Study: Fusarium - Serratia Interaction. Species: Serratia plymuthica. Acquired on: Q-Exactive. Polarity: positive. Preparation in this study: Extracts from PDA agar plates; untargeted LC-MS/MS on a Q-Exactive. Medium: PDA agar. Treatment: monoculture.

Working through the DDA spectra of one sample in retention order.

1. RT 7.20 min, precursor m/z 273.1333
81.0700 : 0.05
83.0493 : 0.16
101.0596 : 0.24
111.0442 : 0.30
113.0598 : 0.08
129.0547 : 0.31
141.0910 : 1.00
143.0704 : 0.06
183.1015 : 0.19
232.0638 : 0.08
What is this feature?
Composition C13H21O6+; not identified further.
Peak formulas, by exact mass: 183.1015 C10H15O3+ (loss of C3H6O3); 143.0704 C7H11O3+; 141.0910 C8H13O2+; 129.0547 C6H9O3+; 113.0598 C6H9O2+; 111.0442 C6H7O2+; 101.0596 C5H9O2+; 83.0493 C5H7O+; 81.0700 C6H9+

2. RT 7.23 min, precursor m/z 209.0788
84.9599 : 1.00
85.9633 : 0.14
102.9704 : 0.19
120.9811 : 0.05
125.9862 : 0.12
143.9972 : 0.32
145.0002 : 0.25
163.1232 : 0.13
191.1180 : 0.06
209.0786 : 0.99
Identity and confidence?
Not annotated.

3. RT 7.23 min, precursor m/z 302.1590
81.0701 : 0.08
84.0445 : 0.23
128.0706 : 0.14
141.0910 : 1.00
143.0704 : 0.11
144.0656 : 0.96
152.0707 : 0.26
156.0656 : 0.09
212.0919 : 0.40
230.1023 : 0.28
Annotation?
Precursor ion composition C14H24NO6+; no structure assigned.
Peak formulas, by exact mass: 230.1023 C10H16NO5+ (loss of C4H8O); 212.0919 C10H14NO4+ (loss of C4H10O2); 156.0656 C7H10NO3+; 152.0707 C8H10NO2+; 144.0656 C6H10NO3+; 143.0704 C7H11O3+; 141.0910 C8H13O2+; 128.0706 C6H10NO2+; 84.0445 C4H6NO+; 81.0701 C6H9+

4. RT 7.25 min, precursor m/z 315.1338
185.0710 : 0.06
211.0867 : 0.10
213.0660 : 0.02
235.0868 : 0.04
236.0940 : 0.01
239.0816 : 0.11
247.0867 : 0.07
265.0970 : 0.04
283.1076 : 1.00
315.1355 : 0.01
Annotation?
Likely formula C17H18N2O4 ([M+H]+, ion C17H19N2O4+). Likely class: Harmala alkaloids.
Peak formulas, by exact mass: 315.1355 C17H19N2O4+ (precursor); 283.1076 C16H15N2O3+ (loss of CH4O); 247.0867 C16H11N2O+ (loss of CH8O3); 239.0816 C14H11N2O2+ (loss of C3H8O2); 211.0867 C13H11N2O+; 185.0710 C11H9N2O+
Ranked candidates for C17H18N2O4 [M+H]+: 0.18 COC(CC(=O)c1nccc2c1[nH]c1ccccc12)C(O)CO (in silico); 0.82 not listed

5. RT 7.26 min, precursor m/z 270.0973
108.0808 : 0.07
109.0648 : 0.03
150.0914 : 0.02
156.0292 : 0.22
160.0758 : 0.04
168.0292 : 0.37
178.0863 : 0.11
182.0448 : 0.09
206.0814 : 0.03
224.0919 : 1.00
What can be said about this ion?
Likely formula C12H15NO6 ([M+H]+, ion C12H16NO6+). Likely class: Carboxylic acids and derivatives.
Peak formulas, by exact mass: 224.0919 C11H14NO4+ (loss of CH2O2); 182.0448 C8H8NO4+ (loss of C4H8O2); 178.0863 C10H12NO2+ (loss of C2H4O4); 168.0292 C7H6NO4+; 156.0292 C6H6NO4+; 108.0808 C7H10N+
Ranked candidates for C12H15NO6 [M+H]+: 0.09 CC(C)CC(NC(=O)c1ccc(C(=O)O)o1)C(=O)O (in silico); 0.07 CC(C)CC(C(=O)O)N1C(=O)C=C(C(=O)O)CC1=O; 0.07 CC(C)CC(NC(=O)c1cc(=O)c(O)co1)C(=O)O (in silico); 0.77 not listed

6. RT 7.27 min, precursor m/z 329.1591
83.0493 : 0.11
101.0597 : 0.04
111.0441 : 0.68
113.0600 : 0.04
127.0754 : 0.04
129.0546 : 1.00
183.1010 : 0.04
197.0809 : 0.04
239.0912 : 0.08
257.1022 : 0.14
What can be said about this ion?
Best ion formula, uncertain: C16H25O7+.
Peak formulas, by exact mass: 257.1022 C12H17O6+ (loss of C4H8O); 239.0912 C12H15O5+ (loss of C4H10O2); 197.0809 C10H13O4+; 183.1010 C10H15O3+; 129.0546 C6H9O3+; 127.0754 C7H11O2+; 113.0600 C6H9O2+; 111.0441 C6H7O2+; 83.0493 C5H7O+

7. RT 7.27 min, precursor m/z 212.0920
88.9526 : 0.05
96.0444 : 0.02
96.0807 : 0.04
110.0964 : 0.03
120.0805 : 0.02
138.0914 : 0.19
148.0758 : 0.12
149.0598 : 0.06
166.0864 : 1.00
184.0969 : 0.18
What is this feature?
Composition C10H14NO4+; not identified further. Likely class: Carboxylic acids and derivatives. May be an in-source fragment.
Peak formulas, by exact mass: 184.0969 C9H14NO3+ (loss of CO); 166.0864 C9H12NO2+ (loss of CH2O2); 149.0598 C9H9O2+ (loss of CH5NO2); 148.0758 C9H10NO+ (loss of CH2O2 + H2O); 138.0914 C8H12NO+ (loss of C2H2O3)

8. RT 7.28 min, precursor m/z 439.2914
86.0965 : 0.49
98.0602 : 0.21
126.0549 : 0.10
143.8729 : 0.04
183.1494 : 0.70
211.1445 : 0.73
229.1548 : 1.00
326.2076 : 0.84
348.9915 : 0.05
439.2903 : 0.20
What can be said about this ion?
Likely formula C22H38N4O5 ([M+H]+, ion C22H39N4O5+). Likely class: Polypeptides.
Peak formulas, by exact mass: 439.2903 C22H39N4O5+ (precursor); 326.2076 C16H28N3O4+; 229.1548 C11H21N2O3+; 211.1445 C11H19N2O2+; 183.1494 C10H19N2O+; 126.0549 C6H8NO2+; 98.0602 C5H8NO+; 86.0965 C5H12N+
Ranked candidates for C22H38N4O5 [M+H]+: 0.13 CC(C)CC(N)C(=O)N1CCCC1C(=O)N1CCCC1C(=O)NC(CC(C)C)C(=O)O; 0.06 CCC(C)C(N)C(=O)N1CCCC1C(=O)N1CCCC1C(=O)NC(CC(C)C)C(=O)O (in silico); 0.05 CCC(C)C(N)C(=O)N1CCCC1C(=O)N1CCCC1C(=O)NC(C(=O)O)C(C)CC (in silico); 0.04 CCC(C)C(NC(=O)C1CCCN1C(=O)C1CCCN1C(=O)C(N)CC(C)C)C(=O)O (in silico); 0.72 not listed

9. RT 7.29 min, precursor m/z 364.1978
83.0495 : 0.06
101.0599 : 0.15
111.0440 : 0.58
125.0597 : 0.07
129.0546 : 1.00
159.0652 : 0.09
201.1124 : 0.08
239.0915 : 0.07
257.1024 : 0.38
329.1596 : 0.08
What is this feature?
Likely formula C16H26O8 ([M+NH4]+, ion C16H30NO8+).
Peak formulas, by exact mass: 329.1596 C16H25O7+ (loss of H2O + NH3); 201.1124 C10H17O4+; 159.0652 C7H11O4+; 129.0546 C6H9O3+; 125.0597 C7H9O2+; 111.0440 C6H7O2+; 101.0599 C5H9O2+; 83.0495 C5H7O+

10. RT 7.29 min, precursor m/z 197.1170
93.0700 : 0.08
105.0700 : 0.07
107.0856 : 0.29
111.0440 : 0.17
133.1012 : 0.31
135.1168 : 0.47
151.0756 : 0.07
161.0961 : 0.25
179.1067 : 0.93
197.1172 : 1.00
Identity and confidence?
Loliolide, C11H16O3, [M+H]+, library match (level 2). SMILES CC1(C)CC(O)CC2(C)OC(=O)C=C12. Belongs to Benzofurans.
Peak formulas, by exact mass: 197.1172 C11H17O3+ (precursor); 179.1067 C11H15O2+ (loss of H2O); 161.0961 C11H13O+ (loss of 2 H2O); 151.0756 C9H11O2+ (loss of C2H6O); 135.1168 C10H15+ (loss of CH2O3); 133.1012 C10H13+ (loss of CH2O2 + H2O); 107.0856 C8H11+ (loss of C3H6O3); 105.0700 C8H9+ (loss of C3H8O3); 93.0700 C7H9+

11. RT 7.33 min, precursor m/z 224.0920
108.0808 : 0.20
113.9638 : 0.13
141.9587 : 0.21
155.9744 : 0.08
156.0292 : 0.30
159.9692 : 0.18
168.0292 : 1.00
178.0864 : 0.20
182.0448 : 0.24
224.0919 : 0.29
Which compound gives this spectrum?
Composition C11H14NO4+; not identified further.
Peak formulas, by exact mass: 224.0919 C11H14NO4+ (precursor); 182.0448 C8H8NO4+ (loss of C3H6); 178.0864 C10H12NO2+ (loss of CH2O2); 168.0292 C7H6NO4+ (loss of C4H8); 156.0292 C6H6NO4+ (loss of C5H8); 108.0808 C7H10N+

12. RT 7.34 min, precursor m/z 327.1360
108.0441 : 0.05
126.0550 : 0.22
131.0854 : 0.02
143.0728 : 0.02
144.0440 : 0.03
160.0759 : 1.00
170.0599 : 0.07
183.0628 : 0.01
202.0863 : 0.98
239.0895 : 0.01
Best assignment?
No confident match or formula.

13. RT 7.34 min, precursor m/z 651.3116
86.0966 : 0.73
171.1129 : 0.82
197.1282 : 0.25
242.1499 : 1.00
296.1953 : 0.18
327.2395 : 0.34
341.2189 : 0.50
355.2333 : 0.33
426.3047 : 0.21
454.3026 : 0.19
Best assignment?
Unassigned.

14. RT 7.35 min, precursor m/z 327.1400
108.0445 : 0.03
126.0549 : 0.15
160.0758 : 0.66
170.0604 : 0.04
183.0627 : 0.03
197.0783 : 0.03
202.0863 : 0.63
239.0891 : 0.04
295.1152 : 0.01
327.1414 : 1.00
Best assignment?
Not annotated.

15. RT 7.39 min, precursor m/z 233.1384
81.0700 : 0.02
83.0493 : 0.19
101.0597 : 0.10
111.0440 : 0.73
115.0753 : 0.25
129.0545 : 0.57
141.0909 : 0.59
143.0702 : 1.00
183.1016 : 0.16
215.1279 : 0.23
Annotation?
Likely formula C11H20O5 ([M+H]+, ion C11H21O5+).
Peak formulas, by exact mass: 215.1279 C11H19O4+ (loss of H2O); 183.1016 C10H15O3+ (loss of CH6O2); 143.0702 C7H11O3+ (loss of C4H10O2); 141.0909 C8H13O2+ (loss of C3H8O3); 129.0545 C6H9O3+; 115.0753 C6H11O2+; 111.0440 C6H7O2+; 101.0597 C5H9O2+; 83.0493 C5H7O+

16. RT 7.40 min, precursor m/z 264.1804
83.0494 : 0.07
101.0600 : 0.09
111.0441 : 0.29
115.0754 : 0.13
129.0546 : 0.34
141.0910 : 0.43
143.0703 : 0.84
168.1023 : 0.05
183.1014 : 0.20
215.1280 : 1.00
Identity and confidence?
Likely formula C12H22O5 ([M+NH4]+, ion C12H26NO5+).
Peak formulas, by exact mass: 215.1280 C11H19O4+ (loss of CH7NO); 183.1014 C10H15O3+ (loss of C2H11NO2); 168.1023 C9H14NO2+ (loss of C3H12O3); 143.0703 C7H11O3+; 141.0910 C8H13O2+; 129.0546 C6H9O3+; 115.0754 C6H11O2+; 111.0441 C6H7O2+; 101.0600 C5H9O2+; 83.0494 C5H7O+

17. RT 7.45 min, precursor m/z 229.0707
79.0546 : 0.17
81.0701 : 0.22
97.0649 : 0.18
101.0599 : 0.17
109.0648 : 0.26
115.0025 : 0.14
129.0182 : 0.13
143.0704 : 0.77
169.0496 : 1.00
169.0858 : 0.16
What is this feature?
Best ion formula, uncertain: C10H13O6+.
Peak formulas, by exact mass: 169.0496 C8H9O4+ (loss of C2H4O2); 143.0704 C7H11O3+ (loss of C3H2O3); 129.0182 C5H5O4+; 115.0025 C4H3O4+; 109.0648 C7H9O+; 101.0599 C5H9O2+; 97.0649 C6H9O+; 81.0701 C6H9+; 79.0546 C6H7+

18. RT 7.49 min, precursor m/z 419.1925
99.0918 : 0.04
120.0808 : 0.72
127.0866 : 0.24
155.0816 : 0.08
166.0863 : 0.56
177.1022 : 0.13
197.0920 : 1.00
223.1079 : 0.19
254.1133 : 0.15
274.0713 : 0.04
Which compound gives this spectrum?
Likely formula C20H26N4O6 ([M+H]+, ion C20H27N4O6+).
Peak formulas, by exact mass: 274.0713 C14H12NO5+; 254.1133 C11H16N3O4+; 223.1079 C11H15N2O3+; 197.0920 C9H13N2O3+; 177.1022 C10H13N2O+; 166.0863 C9H12NO2+; 155.0816 C7H11N2O2+; 127.0866 C6H11N2O+; 120.0808 C8H10N+

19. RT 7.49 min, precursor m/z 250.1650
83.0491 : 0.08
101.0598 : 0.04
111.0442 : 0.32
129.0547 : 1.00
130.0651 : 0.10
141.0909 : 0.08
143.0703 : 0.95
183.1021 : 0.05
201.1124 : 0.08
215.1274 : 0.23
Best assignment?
Composition C11H24NO5+; not identified further. Another ion of the same compound would help confirm this.
Peak formulas, by exact mass: 215.1274 C11H19O4+ (loss of H2O + NH3); 201.1124 C10H17O4+ (loss of CH7NO); 183.1021 C10H15O3+ (loss of CH9NO2); 141.0909 C8H13O2+; 129.0547 C6H9O3+; 111.0442 C6H7O2+; 101.0598 C5H9O2+; 83.0491 C5H7O+

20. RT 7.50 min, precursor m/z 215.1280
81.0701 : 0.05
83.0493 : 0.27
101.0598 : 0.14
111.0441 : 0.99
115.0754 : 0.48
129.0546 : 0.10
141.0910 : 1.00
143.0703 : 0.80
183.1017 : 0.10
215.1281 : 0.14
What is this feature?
Composition C11H19O4+; not identified further. Possibly an in-source product of 19.
Peak formulas, by exact mass: 215.1281 C11H19O4+ (precursor); 183.1017 C10H15O3+ (loss of CH4O); 143.0703 C7H11O3+ (loss of C4H8O); 141.0910 C8H13O2+ (loss of C3H6O2); 129.0546 C6H9O3+ (loss of C5H10O); 115.0754 C6H11O2+; 111.0441 C6H7O2+; 101.0598 C5H9O2+; 83.0493 C5H7O+; 81.0701 C6H9+

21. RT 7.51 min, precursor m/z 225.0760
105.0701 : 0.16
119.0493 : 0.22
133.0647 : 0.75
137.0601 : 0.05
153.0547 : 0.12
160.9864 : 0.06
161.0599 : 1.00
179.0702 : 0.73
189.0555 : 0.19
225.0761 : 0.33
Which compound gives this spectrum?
Likely formula C11H12O5 ([M+H]+, ion C11H13O5+).
Peak formulas, by exact mass: 225.0761 C11H13O5+ (precursor); 189.0555 C11H9O3+ (loss of 2 H2O); 179.0702 C10H11O3+ (loss of CH2O2); 161.0599 C10H9O2+ (loss of CH2O2 + H2O); 153.0547 C8H9O3+ (loss of C3H4O2); 137.0601 C8H9O2+ (loss of C3H4O3); 133.0647 C9H9O+ (loss of C2H4O4); 119.0493 C8H7O+; 105.0701 C8H9+

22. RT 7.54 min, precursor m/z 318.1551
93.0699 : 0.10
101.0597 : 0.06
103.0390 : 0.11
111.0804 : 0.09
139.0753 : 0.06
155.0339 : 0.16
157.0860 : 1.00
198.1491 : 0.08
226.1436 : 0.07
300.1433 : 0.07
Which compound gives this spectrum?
Composition C14H24NO7+; not identified further.
Peak formulas, by exact mass: 300.1433 C14H22NO6+ (loss of H2O); 226.1436 C12H20NO3+ (loss of C2H4O4); 198.1491 C11H20NO2+; 157.0860 C8H13O3+; 155.0339 C7H7O4+; 139.0753 C8H11O2+; 111.0804 C7H11O+; 103.0390 C4H7O3+; 101.0597 C5H9O2+; 93.0699 C7H9+

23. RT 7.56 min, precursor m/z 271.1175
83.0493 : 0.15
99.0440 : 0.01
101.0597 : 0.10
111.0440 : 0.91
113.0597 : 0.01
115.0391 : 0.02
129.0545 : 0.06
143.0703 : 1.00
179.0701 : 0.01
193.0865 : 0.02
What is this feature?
Best ion formula, uncertain: C13H19O6+.
Peak formulas, by exact mass: 143.0703 C7H11O3+; 129.0545 C6H9O3+; 111.0440 C6H7O2+; 101.0597 C5H9O2+; 83.0493 C5H7O+

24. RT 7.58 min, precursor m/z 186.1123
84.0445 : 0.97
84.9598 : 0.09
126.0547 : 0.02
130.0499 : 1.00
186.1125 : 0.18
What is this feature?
Composition C9H16NO3+; not identified further. Likely class: Carboxylic acids and derivatives.
Peak formulas, by exact mass: 186.1125 C9H16NO3+ (precursor); 130.0499 C5H8NO3+ (loss of C4H8); 84.0445 C4H6NO+

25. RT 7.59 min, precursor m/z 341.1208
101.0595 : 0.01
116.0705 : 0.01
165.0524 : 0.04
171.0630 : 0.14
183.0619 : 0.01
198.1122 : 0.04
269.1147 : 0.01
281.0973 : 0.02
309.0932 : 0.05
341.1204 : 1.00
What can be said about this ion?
Composition C14H22NaO8+; not identified further.
Peak formulas, by exact mass: 341.1204 C14H22NaO8+ (precursor); 309.0932 C13H18NaO7+ (loss of CH4O); 183.0619 C7H12NaO4+; 171.0630 C6H12NaO4+; 165.0524 C7H10NaO3+; 101.0595 C5H9O2+

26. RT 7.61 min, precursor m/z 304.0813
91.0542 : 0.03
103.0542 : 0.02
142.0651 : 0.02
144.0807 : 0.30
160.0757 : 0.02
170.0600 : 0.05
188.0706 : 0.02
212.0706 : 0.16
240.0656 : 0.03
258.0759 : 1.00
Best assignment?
Likely formula C15H13NO6 ([M+H]+, ion C15H14NO6+).
Peak formulas, by exact mass: 258.0759 C14H12NO4+ (loss of CH2O2); 212.0706 C13H10NO2+ (loss of C2H4O4); 170.0600 C11H8NO+; 144.0807 C10H10N+

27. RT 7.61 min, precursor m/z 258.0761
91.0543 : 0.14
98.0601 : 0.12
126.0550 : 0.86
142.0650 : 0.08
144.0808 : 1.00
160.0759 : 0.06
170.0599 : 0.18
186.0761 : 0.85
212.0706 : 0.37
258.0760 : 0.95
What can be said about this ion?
Composition C14H12NO4+; not identified further.
Peak formulas, by exact mass: 258.0760 C14H12NO4+ (precursor); 212.0706 C13H10NO2+ (loss of CH2O2); 170.0599 C11H8NO+ (loss of C3H4O3); 160.0759 C10H10NO+ (loss of C4H2O3); 144.0808 C10H10N+; 142.0650 C10H8N+; 126.0550 C6H8NO2+; 91.0543 C7H7+

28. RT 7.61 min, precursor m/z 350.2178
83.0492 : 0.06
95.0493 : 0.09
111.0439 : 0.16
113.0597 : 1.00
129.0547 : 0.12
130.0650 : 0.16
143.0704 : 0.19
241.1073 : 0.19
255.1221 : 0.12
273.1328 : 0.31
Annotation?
Likely formula C16H28O7 ([M+NH4]+, ion C16H32NO7+).
Peak formulas, by exact mass: 273.1328 C13H21O6+ (loss of C3H11NO); 255.1221 C13H19O5+ (loss of C3H13NO2); 143.0704 C7H11O3+; 129.0547 C6H9O3+; 113.0597 C6H9O2+; 111.0439 C6H7O2+; 95.0493 C6H7O+; 83.0492 C5H7O+

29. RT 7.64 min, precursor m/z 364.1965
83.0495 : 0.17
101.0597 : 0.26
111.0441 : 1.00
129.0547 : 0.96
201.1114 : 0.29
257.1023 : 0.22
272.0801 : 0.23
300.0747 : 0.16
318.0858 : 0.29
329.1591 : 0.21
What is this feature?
Likely formula C16H26O8 ([M+NH4]+, ion C16H30NO8+).
Peak formulas, by exact mass: 329.1591 C16H25O7+ (loss of H2O + NH3); 201.1114 C10H17O4+; 129.0547 C6H9O3+; 111.0441 C6H7O2+; 101.0597 C5H9O2+; 83.0495 C5H7O+

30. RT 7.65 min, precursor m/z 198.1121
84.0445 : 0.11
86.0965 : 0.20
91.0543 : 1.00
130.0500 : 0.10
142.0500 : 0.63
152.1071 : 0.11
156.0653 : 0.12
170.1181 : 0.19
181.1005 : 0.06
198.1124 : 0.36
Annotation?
Composition C10H16NO3+; not identified further.
Peak formulas, by exact mass: 198.1124 C10H16NO3+ (precursor); 170.1181 C9H16NO2+ (loss of CO); 156.0653 C7H10NO3+ (loss of C3H6); 152.1071 C9H14NO+ (loss of CH2O2); 142.0500 C6H8NO3+ (loss of C4H8); 130.0500 C5H8NO3+ (loss of C5H8); 91.0543 C7H7+; 86.0965 C5H12N+; 84.0445 C4H6NO+
